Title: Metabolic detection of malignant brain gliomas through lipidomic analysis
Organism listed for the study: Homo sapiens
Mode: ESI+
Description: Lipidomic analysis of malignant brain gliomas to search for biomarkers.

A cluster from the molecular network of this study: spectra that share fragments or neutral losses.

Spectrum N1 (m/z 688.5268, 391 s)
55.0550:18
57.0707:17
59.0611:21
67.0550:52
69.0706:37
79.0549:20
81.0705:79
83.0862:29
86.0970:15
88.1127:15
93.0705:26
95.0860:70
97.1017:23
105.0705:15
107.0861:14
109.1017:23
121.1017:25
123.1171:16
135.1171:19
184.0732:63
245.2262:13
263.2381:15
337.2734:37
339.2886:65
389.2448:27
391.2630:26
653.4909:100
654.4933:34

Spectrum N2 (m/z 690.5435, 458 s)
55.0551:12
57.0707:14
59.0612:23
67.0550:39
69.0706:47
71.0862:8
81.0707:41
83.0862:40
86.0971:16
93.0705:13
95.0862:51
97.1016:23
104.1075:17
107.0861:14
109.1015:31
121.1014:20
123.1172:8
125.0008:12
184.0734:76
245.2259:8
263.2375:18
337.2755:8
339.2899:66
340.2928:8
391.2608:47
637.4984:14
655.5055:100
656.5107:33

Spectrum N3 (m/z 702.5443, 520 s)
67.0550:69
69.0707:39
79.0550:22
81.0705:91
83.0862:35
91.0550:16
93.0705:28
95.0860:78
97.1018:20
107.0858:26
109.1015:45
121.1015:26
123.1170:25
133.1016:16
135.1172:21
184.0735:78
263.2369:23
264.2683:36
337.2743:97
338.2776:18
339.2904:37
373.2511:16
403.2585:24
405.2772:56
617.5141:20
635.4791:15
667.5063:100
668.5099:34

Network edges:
N2 - N1: 2.0167 (+H2)
N3 - N1: 14.0175 (+CH2)

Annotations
N2: [M+H]+ of PC O-30:1, C38H76NO7P (rule-based lipid annotation).
N1: Lipid: PC O-30:2 (C38H74NO7P, [M+H]+).
N3: Precursor ion composition C39H77NO7P+; no structure assigned.
